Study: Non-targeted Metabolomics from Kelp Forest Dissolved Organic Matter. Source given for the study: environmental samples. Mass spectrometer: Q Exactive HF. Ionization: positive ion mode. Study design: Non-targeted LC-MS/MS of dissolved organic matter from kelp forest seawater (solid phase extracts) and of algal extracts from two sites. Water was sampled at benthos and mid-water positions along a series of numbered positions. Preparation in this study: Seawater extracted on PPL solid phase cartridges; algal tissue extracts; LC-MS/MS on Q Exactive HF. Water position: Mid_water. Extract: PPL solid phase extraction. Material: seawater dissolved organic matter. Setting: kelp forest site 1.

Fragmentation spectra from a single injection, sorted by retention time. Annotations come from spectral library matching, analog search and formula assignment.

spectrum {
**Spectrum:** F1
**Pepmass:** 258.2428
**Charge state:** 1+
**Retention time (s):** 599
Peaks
- 53.0354|3
- 57.0706|20 C4H9+
- 58.0658|8 C3H8N+
- 62.0607|18 C2H8NO+
- 71.0860|12 C5H11+
- 72.0450|20 C3H6NO+
- 79.0950|3
- 85.1015|4
- 212.2375|9 C14H30N+
- 217.2729|10
- 230.1294|3
- 230.2212|4
- 230.2477|100 C14H32NO+
- 240.2320|32 C15H30NO+
- 258.2436|47 C15H32NO2+ (precursor)
}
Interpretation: C15H32NO2+; most likely C15H31NO2 as [M+H]+. No structure assigned. Likely class: Carboxylic acids and derivatives.
Structure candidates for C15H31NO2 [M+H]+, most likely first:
- CCCCCCCCCCCCN(C=O)CCO (in silico) (20%)
- none of these (80%)

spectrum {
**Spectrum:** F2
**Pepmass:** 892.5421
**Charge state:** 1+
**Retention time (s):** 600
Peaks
- 73.0655|3
- 87.0446|13 C4H7O2+
- 89.0602|66
- 91.0548|4
- 103.0543|3
- 105.0703|100 C8H9+
- 121.0650|13 C8H9O+
- 131.0857|10 C10H11+
- 133.0861|28
- 147.0804|39 C10H11O+
- 149.0963|9 C10H13O+
- 177.1124|6
- 225.1275|20 C16H17O+
- 249.1275|4
}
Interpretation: C48H78NO14+; most likely C48H74O14 as [M+NH4]+. No structure assigned. Likely class: Benzene and substituted derivatives.
Structure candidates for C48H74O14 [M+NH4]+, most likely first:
- CC(c1ccccc1)c1ccc(OCCOCCOCCOCCOCCOCCOCCOCCOCCOCCOCCOCCOCCO)c(C(C)c2ccccc2)c1 (30%)
- none of these (70%)

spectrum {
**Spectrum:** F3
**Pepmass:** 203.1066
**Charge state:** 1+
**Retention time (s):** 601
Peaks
- 55.0185|4
- 105.0702|4
- 133.1012|5 C10H13+
- 161.0959|100 C11H13O+
- 175.1117|17 C12H15O+
- 203.1065|50 C13H15O2+ (precursor)
}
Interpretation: The ion is C13H15O2+.

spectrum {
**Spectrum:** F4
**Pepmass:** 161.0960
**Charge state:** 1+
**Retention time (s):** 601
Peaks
- 79.0547|1 C6H7+
- 91.0547|7 C7H7+
- 93.0703|3 C7H9+
- 105.0702|31 C8H9+
- 107.0495|1 C7H7O+
- 115.0545|1 C9H7+
- 117.0700|1 C9H9+
- 118.0779|2
- 121.0649|5 C8H9O+
- 128.0622|2
- 131.0856|4 C10H11+
- 133.0650|4
- 133.1012|28 C10H13+
- 143.0856|1 C11H11+
- 145.0648|1 C10H9O+
- 146.0726|11 C10H10O+•
- 161.0959|100 C11H13O+ (precursor)
}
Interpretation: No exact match. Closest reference: 4-Phenyl-3-buten-2-one, CC(=O)C=Cc1ccccc1 ([M+H]+ 147.0804), shifted by +14.0157 (+CH2). Ion C11H13O+, neutral C11H12O. Suggests one more CH2 (methylated form or homolog). The link is tentative. Possibly an in-source product of F3.

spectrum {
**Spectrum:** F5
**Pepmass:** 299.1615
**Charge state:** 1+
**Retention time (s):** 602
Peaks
- 69.0705|1 C5H9+
- 73.0654|25 C4H9O+
- 81.0703|1 C6H9+
- 83.0860|1
- 95.0862|2 C7H11+
- 119.0860|1 C9H11+
- 145.1012|2 C11H13+
- 159.1171|1
- 169.1008|1 C13H13+
- 171.1172|1 C13H15+
- 183.1170|1 C14H15+
- 197.1324|1 C15H17+
- 211.1118|3 C15H15O+
- 211.1490|1 C16H19+
- 225.1270|2
- 225.1640|1 C17H21+
- 239.1433|2 C17H19O+
- 239.1799|1
- 243.1380|5 C16H19O2+
- 253.1951|2
- 267.1742|11
- 299.1622|100 C17H24NaO3+ (precursor)
}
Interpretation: The ion is C17H24NaO3+. Another ion of the same compound would help confirm this.

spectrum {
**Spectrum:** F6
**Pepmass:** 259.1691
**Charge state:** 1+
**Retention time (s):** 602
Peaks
- 57.0706|20 C4H9+
- 95.0859|15 C7H11+
- 105.0700|12 C8H9+
- 107.0858|15 C8H11+
- 119.0857|17 C9H11+
- 121.1012|14 C9H13+
- 131.0854|12 C10H11+
- 133.1011|15 C10H13+
- 143.0855|18 C11H11+
- 145.1014|14 C11H13+
- 157.1011|30 C12H13+
- 159.1168|20 C12H15+
- 171.1169|30 C13H15+
- 185.0965|14 C13H13O+
- 185.1330|25 C14H17+
- 199.1119|19 C14H15O+
- 199.1483|50 C15H19+
- 203.1065|17 C13H15O2+
- 213.1630|17
- 217.1588|21 C15H21O+
- 241.1581|21
- 259.1702|100 C17H23O2+ (precursor)
}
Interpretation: The ion is C17H23O2+.

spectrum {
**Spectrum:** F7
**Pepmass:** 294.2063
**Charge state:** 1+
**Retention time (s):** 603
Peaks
- 57.0706|47 C4H9+
- 161.0960|64 C11H13O+
- 165.0544|25 C9H9O3+
- 175.1116|16 C12H15O+
- 179.1065|19 C11H15O2+
- 203.1066|44
- 221.0925|5
- 221.1172|100 C13H17O3+
}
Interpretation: The ion is C17H28NO3+. Likely class: Benzene and substituted derivatives.

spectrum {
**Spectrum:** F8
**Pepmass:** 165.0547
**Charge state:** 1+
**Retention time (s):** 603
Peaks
- 67.0549|6 C5H7+
- 79.0549|3 C6H7+
- 81.0704|8 C6H9+
- 91.0548|8 C7H7+
- 93.0703|8 C7H9+
- 95.0496|15 C6H7O+
- 95.0862|11
- 105.0703|8
- 107.0860|3
- 109.0651|8 C7H9O+
- 109.1016|12
- 119.0860|15
- 121.1013|4
- 123.0442|29 C7H7O2+
- 123.0807|7
- 123.1170|5
- 137.0600|8 C8H9O2+
- 137.0964|9
- 147.0447|4 C9H7O2+
- 147.0812|5
- 147.1166|5
- 165.0549|100 C9H9O3+ (precursor)
}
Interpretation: The ion is C9H9O3+.

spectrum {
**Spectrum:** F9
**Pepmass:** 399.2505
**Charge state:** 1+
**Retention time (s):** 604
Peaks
- 55.0549|35 C4H7+
- 57.0706|100 C4H9+
- 59.0499|7 C3H7O+
- 74.0969|7
- 83.0861|30 C6H11+
- 95.0859|3
- 98.9846|18 H4O4P+
- 101.0965|52 C6H13O+
- 109.1014|3
- 125.0004|8 C2H6O4P+
- 143.0106|16 C2H8O5P+
- 199.0731|49 C6H16O5P+
- 220.1603|4
- 299.1624|8 C12H28O6P+
}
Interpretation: Neutral formula C18H39O7P ([M+H]+); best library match Tri(butoxyethyl)phosphate, SMILES CCCCOCCOP(=O)(OCCOCCCC)OCCOCCCC.

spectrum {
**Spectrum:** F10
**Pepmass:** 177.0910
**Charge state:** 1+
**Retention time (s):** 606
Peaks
- 69.0704|5 C5H9+
- 79.0545|4 C6H7+
- 81.0704|9 C6H9+
- 91.0548|8 C7H7+
- 93.0703|16 C7H9+
- 95.0859|10 C7H11+
- 105.0702|5 C8H9+
- 107.0857|18 C8H11+
- 117.0699|5 C9H9+
- 119.0859|4 C9H11+
- 121.0649|7 C8H9O+
- 121.1013|23 C9H13+
- 131.0857|10 C10H11+
- 133.1013|4 C10H13+
- 135.0804|6 C9H11O+
- 135.1170|11
- 149.0962|6 C10H13O+
- 149.1324|3
- 153.9367|7
- 159.0804|9 C11H11O+
- 159.1164|6
- 177.0910|100 C11H13O2+ (precursor)
}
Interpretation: The ion is C11H13O2+.

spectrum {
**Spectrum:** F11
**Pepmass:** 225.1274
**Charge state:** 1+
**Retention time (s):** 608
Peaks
- 55.0549|5 C4H7+
- 57.0705|7 C4H9+
- 67.0546|4 C5H7+
- 69.0706|6 C5H9+
- 81.0705|9 C6H9+
- 83.0859|4 C6H11+
- 91.0545|6 C7H7+
- 95.0860|13 C7H11+
- 97.1013|5
- 105.0338|8 C7H5O+
- 105.0701|6 C8H9+
- 109.0650|5 C7H9O+
- 109.1014|11 C8H13+
- 119.0494|100 C8H7O+
- 123.1168|5
- 133.0648|35 C9H9O+
- 137.0961|5 C9H13O+
- 155.0852|6 C12H11+
- 169.1010|14 C13H13+
- 183.1172|10 C14H15+
- 197.1322|5 C15H17+
- 225.1275|37 C16H17O+ (precursor)
}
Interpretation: The ion is C16H17O+.

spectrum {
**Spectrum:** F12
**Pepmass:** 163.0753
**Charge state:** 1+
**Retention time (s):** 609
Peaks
- 73.0291|7 C3H5O2+
- 74.0324|5
- 79.0548|4
- 81.0704|3
- 93.0703|5 C7H9+
- 105.0339|100 C7H5O+
- 107.0859|11 C8H11+
- 121.0649|4 C8H9O+
- 121.1012|6
- 135.0804|6 C9H11O+
- 135.1170|3
- 139.9821|3
- 145.1011|4
- 163.0752|26 C10H11O2+ (precursor)
}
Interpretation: The ion is C10H11O2+.

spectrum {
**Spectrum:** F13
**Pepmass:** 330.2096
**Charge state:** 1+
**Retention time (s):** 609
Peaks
- 57.0706|32 C4H9+
- 85.0653|5 C5H9O+
- 93.0703|4
- 102.0918|7 C5H12NO+
- 107.0861|3
- 113.0423|4
- 127.0577|10 C7H11S+
- 135.1169|13 C10H15+
- 157.1048|3
- 169.1045|100 C10H17S+
- 186.1312|13 C10H20NS+
- 229.1257|31 C12H21O2S+
- 246.1524|9 C12H24NO2S+
- 270.1889|9 C15H28NOS+
}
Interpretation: C17H32NO3S+; most likely C17H31NO3S as [M+H]+. No structure assigned. Likely class: Carboxylic acids and derivatives.

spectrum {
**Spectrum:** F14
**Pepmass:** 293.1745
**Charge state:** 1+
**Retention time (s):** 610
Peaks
- 57.0705|14 C4H9+
- 85.0653|13 C5H9O+
- 107.0861|3
- 131.0854|3
- 135.0806|4 C9H11O+
- 145.1011|7 C11H13+
- 149.0235|6 C8H5O3+
- 159.1169|16 C12H15+
- 163.0756|5 C10H11O2+
- 173.1327|7 C13H17+
- 177.0909|10 C11H13O2+
- 205.1216|3
- 215.1796|12 C16H23+
- 219.1380|100 C14H19O2+
- 233.1547|4
- 233.1905|5
- 261.1492|3
- 261.1852|12
}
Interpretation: The ion is C17H25O4+.

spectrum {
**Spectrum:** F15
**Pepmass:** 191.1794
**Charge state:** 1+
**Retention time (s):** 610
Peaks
- 55.0549|10 C4H7+
- 57.0705|9 C4H9+
- 67.0550|9 C5H7+
- 69.0705|28 C5H9+
- 79.0545|13 C6H7+
- 81.0705|16 C6H9+
- 83.0861|28 C6H11+
- 93.0705|32 C7H9+
- 95.0860|52 C7H11+
- 105.0702|11 C8H9+
- 107.0860|51 C8H11+
- 109.1014|46 C8H13+
- 121.1013|77 C9H13+
- 131.0857|17
- 135.0804|13
- 135.1168|87 C10H15+
- 145.1014|17
- 149.0964|10
- 149.1329|30 C11H17+
- 163.1118|10
- 173.0962|12
- 191.1794|100 C14H23+ (precursor)
}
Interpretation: The ion is C14H23+.

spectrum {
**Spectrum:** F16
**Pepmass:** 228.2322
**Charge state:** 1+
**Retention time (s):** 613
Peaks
- 53.0477|1
- 55.0550|1 C4H7+
- 57.0567|1
- 57.0594|1
- 57.0704|3 C4H9+
- 60.0452|1 C2H6NO+
- 69.0703|1 C5H9+
- 71.0863|4 C5H11+
- 74.0970|2 C4H12N+
- 81.0702|1 C6H9+
- 83.0861|1 C6H11+
- 95.0859|2 C7H11+
- 98.0965|1 C6H12N+
- 99.0807|1 C6H11O+
- 109.1012|1 C8H13+
- 116.1072|4 C6H14NO+
- 130.1591|19 C8H20N+
- 172.1198|1
- 172.1695|11 C10H22NO+
- 213.1253|1
- 228.2322|100 C14H30NO+ (precursor)
}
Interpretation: C14H30NO+; most likely C14H29NO as [M+H]+. No structure assigned. Likely class: Fatty Acyls.

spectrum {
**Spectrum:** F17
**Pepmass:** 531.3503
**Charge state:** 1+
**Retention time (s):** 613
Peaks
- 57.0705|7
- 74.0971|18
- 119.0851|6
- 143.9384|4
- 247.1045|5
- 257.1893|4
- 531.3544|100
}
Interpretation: Not annotated.

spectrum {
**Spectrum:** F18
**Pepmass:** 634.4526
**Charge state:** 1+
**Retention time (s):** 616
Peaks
- 57.0706|19 C4H9+
- 71.0862|41 C5H11+
- 74.0970|7
- 85.1017|23 C6H13+
- 87.0446|14 C4H7O2+
- 89.0602|100 C4H9O2+
- 121.0650|20 C8H9O+
- 131.0705|3
- 133.0861|47 C6H13O3+
- 135.0802|5 C9H11O+
- 147.0805|10 C10H11O+
- 149.0960|6 C10H13O+
- 163.1115|5 C11H15O+
- 165.0914|10 C10H13O2+
- 177.1124|10 C8H17O4+
- 247.2059|20 C17H27O+
- 291.2320|20 C19H31O2+
}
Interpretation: The ion is C33H64NO10+.

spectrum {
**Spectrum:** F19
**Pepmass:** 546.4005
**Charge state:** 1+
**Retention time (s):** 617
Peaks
- 57.0706|24 C4H9+
- 71.0862|53 C5H11+
- 74.0971|42
- 85.1017|31 C6H13+
- 87.0446|9 C4H7O2+
- 89.0602|100
- 91.0545|4 C7H7+
- 93.0700|6 C7H9+
- 121.0650|33 C8H9O+
- 133.0861|49
- 147.0805|8 C10H11O+
- 149.0958|4
- 165.0911|17 C10H13O2+
- 177.1119|8
- 209.1172|5 C12H17O3+
- 247.2058|23 C17H27O+
- 291.2319|23 C19H31O2+
- 303.3436|3
}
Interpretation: The ion is C29H56NO8+. Likely class: Phenol ethers.

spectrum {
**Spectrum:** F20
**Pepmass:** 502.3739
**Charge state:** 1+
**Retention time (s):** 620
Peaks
- 57.0705|23 C4H9+
- 71.0862|49 C5H11+
- 74.0971|44
- 85.1017|25 C6H13+
- 87.0446|8 C4H7O2+
- 89.0603|100
- 93.0705|6 C7H9+
- 121.0651|48 C8H9O+
- 133.0860|45
- 147.0799|10 C10H11O+
- 149.0964|7 C10H13O+
- 163.1120|4
- 165.0913|31 C10H13O2+
- 177.1120|9
- 209.1176|9 C12H17O3+
- 247.2054|20 C17H27O+
- 291.2312|22
- 303.3308|4
- 359.2056|7
}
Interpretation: The ion is C27H52NO7+. Likely class: Benzene and substituted derivatives.
